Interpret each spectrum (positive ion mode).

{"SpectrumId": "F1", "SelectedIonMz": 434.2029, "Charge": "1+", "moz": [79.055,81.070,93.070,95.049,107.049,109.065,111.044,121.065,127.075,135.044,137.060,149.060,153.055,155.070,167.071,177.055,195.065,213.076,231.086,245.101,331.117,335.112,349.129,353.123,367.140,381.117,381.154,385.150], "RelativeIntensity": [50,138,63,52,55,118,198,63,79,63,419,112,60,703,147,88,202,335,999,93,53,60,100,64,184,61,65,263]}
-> Ion C19H32NO10+, likely [M+NH4]+ of C19H28O10; structure open. (p = 0.90). RT = 244 s.
Peak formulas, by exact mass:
  79.055 C6H7+
  81.070 C6H9+
  93.070 C7H9+
  95.049 C6H7O+
  107.049 C7H7O+
  109.065 C7H9O+
  111.044 C6H7O2+
  121.065 C8H9O+
  127.075 C7H11O2+
  135.044 C8H7O2+
  137.060 C8H9O2+
  149.060 C9H9O2+
  153.055 C8H9O3+
  155.070 C8H11O3+
  167.071 C9H11O3+
  177.055 C10H9O3+
  195.065 C10H11O4+
  213.076 C10H13O5+
  231.086 C10H15O6+
  331.117 C18H19O6+
  335.112 C17H19O7+
  349.129 C18H21O7+
  353.123 C17H21O8+
  367.140 C18H23O8+
  381.154 C19H25O8+
  385.150 C18H25O9+

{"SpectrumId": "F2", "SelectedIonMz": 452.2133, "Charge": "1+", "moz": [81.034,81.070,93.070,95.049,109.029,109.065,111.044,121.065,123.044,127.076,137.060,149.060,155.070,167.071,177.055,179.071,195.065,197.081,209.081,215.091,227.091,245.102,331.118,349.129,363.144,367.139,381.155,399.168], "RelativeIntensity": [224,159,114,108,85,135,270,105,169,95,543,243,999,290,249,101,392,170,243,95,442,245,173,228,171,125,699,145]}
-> Ion C19H34NO11+, likely [M+NH4]+ of C19H30O11; structure open. (p = 1.00). RT = 244 s.
Peak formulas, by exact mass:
  81.034 C5H5O+
  81.070 C6H9+
  93.070 C7H9+
  95.049 C6H7O+
  109.029 C6H5O2+
  109.065 C7H9O+
  111.044 C6H7O2+
  121.065 C8H9O+
  123.044 C7H7O2+
  127.076 C7H11O2+
  137.060 C8H9O2+
  149.060 C9H9O2+
  155.070 C8H11O3+
  167.071 C9H11O3+
  177.055 C10H9O3+
  179.071 C10H11O3+
  195.065 C10H11O4+
  197.081 C10H13O4+
  209.081 C11H13O4+
  215.091 C10H15O5+
  227.091 C11H15O5+
  245.102 C11H17O6+
  349.129 C18H21O7+
  363.144 C19H23O7+
  367.139 C18H23O8+
  381.155 C19H25O8+

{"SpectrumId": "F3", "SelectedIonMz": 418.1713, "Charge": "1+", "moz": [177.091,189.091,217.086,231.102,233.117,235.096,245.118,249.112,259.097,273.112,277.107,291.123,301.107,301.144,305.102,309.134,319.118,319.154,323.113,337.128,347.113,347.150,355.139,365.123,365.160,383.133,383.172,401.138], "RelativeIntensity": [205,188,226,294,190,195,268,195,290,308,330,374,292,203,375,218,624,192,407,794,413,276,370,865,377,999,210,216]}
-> Ion C18H28NO10+, likely [M+NH4]+ of C18H24O10; structure open. (p = 0.94). RT = 248 s.
Peak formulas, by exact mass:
  177.091 C11H13O2+
  189.091 C12H13O2+
  217.086 C13H13O3+
  233.117 C14H17O3+
  235.096 C13H15O4+
  245.118 C15H17O3+
  249.112 C14H17O4+
  259.097 C15H15O4+
  273.112 C16H17O4+
  277.107 C15H17O5+
  291.123 C16H19O5+
  301.107 C17H17O5+
  305.102 C16H17O6+
  309.134 C16H21O6+
  319.118 C17H19O6+
  323.113 C16H19O7+
  337.128 C17H21O7+
  347.113 C18H19O7+
  355.139 C17H23O8+
  365.123 C18H21O8+
  383.133 C18H23O9+

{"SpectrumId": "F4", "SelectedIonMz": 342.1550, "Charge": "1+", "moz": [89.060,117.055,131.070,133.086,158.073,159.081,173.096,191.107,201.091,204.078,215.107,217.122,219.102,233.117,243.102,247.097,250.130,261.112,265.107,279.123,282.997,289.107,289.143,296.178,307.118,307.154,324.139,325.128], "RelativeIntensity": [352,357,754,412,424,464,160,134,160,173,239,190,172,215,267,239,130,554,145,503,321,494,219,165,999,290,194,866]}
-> Ion C16H24NO7+, likely [M+NH4]+ of C16H20O7; structure open. (p = 0.95). RT = 246 s.
Peak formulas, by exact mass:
  89.060 C4H9O2+
  117.055 C5H9O3+
  131.070 C6H11O3+
  133.086 C6H13O3+
  158.073 C11H10O+•
  159.081 C11H11O+
  173.096 C12H13O+
  191.107 C12H15O2+
  201.091 C13H13O2+
  204.078 C12H12O3+•
  215.107 C14H15O2+
  217.122 C14H17O2+
  219.102 C13H15O3+
  233.117 C14H17O3+
  243.102 C15H15O3+
  247.097 C14H15O4+
  250.130 C10H20NO6+
  261.112 C15H17O4+
  265.107 C14H17O5+
  279.123 C15H19O5+
  289.107 C16H17O5+
  307.118 C16H19O6+
  325.128 C16H21O7+

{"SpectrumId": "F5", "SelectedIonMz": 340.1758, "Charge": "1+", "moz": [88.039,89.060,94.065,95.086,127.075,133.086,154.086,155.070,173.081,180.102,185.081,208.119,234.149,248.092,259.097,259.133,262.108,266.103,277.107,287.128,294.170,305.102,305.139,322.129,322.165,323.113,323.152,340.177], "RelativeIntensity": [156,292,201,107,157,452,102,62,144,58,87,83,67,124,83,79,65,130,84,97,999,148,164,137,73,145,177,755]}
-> Composition C17H26NO6+; not identified further. (p = 0.99). RT = 245 s.
Peak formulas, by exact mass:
  88.039 C3H6NO2+
  89.060 C4H9O2+
  94.065 C6H8N+
  95.086 C7H11+
  127.075 C7H11O2+
  133.086 C6H13O3+
  154.086 C8H12NO2+
  155.070 C8H11O3+
  173.081 C8H13O4+
  180.102 C10H14NO2+
  185.081 C9H13O4+
  234.149 C14H20NO2+
  259.097 C15H15O4+
  259.133 C16H19O3+
  262.108 C14H16NO4+
  266.103 C13H16NO5+
  277.107 C15H17O5+
  287.128 C17H19O4+
  294.170 C16H24NO4+
  305.139 C17H21O5+
  322.165 C17H24NO5+
  340.177 precursor

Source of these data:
Source given for the study: Ocean Environmental Samples
Instrument: Q Exactive
Method: Q Exactive
Data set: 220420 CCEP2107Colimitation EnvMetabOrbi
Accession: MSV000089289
